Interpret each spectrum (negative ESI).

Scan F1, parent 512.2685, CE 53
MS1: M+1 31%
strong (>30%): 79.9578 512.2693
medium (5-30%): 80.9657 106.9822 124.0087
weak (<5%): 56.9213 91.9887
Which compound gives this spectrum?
Likely formula C26H43NO7S ([M-H]-, ion C26H42NO7S-). Likely class: Steroids and steroid derivatives. tR 293 s.
Candidates for C26H43NO7S [M-H]-, with the chance of each: CC(C=CC(=O)NCCS(=O)(=O)O)C1CCC2C3C(O)C(O)C4CC(O)CCC4(C)C3CCC12C: 0.09; CC(CCC(=O)NCCS(=O)(=O)O)C1CCC2C3C(O)C=C4CC(O)CCC4(C)C3CC(O)C12C (in silico): 0.04; not listed: 0.87

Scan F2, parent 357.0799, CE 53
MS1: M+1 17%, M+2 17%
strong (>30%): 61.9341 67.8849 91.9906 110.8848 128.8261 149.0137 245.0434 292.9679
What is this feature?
Unknown. tR 346 s.

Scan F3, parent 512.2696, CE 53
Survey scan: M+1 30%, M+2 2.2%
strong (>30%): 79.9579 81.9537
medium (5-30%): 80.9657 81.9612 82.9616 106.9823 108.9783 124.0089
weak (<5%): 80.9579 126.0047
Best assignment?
Likely formula C26H43NO7S ([M-H]-, ion C26H42NO7S-). Likely class: Steroids and steroid derivatives. tR 358 s.
Candidates for C26H43NO7S [M-H]-, with the chance of each: CC(C=CC(=O)NCCS(=O)(=O)O)C1CCC2C3C(O)C(O)C4CC(O)CCC4(C)C3CCC12C: 0.15; CC(CCC(=O)NCCS(=O)(=O)O)C1CCC2C3C(O)C=C4CC(O)CCC4(C)C3CC(O)C12C (in silico): 0.03; not listed: 0.82

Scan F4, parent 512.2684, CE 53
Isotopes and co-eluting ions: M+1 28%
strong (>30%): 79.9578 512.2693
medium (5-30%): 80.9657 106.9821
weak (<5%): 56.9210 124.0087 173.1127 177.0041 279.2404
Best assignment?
Likely formula C26H43NO7S ([M-H]-, ion C26H42NO7S-). Likely class: Steroids and steroid derivatives. tR 339 s.
Candidates for C26H43NO7S [M-H]-, with the chance of each: CC(C=CC(=O)NCCS(=O)(=O)O)C1CCC2C3C(O)C(O)C4CC(O)CCC4(C)C3CCC12C: 0.09; CC(CCC(=O)NCCS(=O)(=O)O)C1CCC2C3C(O)C=C4CC(O)CCC4(C)C3CC(O)C12C (in silico): 0.04; not listed: 0.87

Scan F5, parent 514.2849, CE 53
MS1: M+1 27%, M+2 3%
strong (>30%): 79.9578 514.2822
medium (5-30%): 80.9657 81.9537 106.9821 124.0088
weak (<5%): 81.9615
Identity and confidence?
C26H45NO7S, seen as [M-H]-. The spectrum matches Taurocholic acid, CC(CCC(=O)NCCS(=O)(=O)O)C1CCC2C3C(O)CC4CC(O)CCC4(C)C3CC(O)C12C (MSI level 2). Compound class: Lipids and lipid-like molecules / Steroids and steroid derivatives. tR 355 s.

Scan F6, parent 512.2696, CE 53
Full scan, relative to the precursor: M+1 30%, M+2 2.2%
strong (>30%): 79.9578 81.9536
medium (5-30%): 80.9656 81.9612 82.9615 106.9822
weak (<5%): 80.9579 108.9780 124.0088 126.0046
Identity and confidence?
Likely formula C26H43NO7S ([M-H]-, ion C26H42NO7S-). Likely class: Steroids and steroid derivatives. tR 358 s.
Candidates for C26H43NO7S [M-H]-, with the chance of each: CC(C=CC(=O)NCCS(=O)(=O)O)C1CCC2C3C(O)C(O)C4CC(O)CCC4(C)C3CCC12C: 0.15; CC(CCC(=O)NCCS(=O)(=O)O)C1CCC2C3C(O)C=C4CC(O)CCC4(C)C3CC(O)C12C (in silico): 0.03; not listed: 0.82

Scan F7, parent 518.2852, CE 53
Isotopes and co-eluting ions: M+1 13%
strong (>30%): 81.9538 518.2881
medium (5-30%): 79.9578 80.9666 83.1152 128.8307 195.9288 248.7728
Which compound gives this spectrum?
No annotation. tR 339 s.

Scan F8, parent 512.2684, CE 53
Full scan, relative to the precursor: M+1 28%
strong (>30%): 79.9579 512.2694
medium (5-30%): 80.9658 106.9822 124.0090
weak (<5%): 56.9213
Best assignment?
Likely formula C26H43NO7S ([M-H]-, ion C26H42NO7S-). Likely class: Steroids and steroid derivatives. tR 316 s.
Candidates for C26H43NO7S [M-H]-, with the chance of each: CC(C=CC(=O)NCCS(=O)(=O)O)C1CCC2C3C(O)C(O)C4CC(O)CCC4(C)C3CCC12C: 0.09; CC(CCC(=O)NCCS(=O)(=O)O)C1CCC2C3C(O)C=C4CC(O)CCC4(C)C3CC(O)C12C (in silico): 0.04; not listed: 0.87

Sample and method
Sample origin: Mus musculus
MS platform: Thermo Q Exactive Orbitrap
Material: duodenum intestinal content
Time: 4 h after injection
Treatment: vehicle (saline)
Sample metadata: chromatography: HILIC; Merck SeQuant ZIC-HILIC (150 x 2.1 mm, 5 µm); sample source: Intestinal content; treatment group: Vehicle
Title: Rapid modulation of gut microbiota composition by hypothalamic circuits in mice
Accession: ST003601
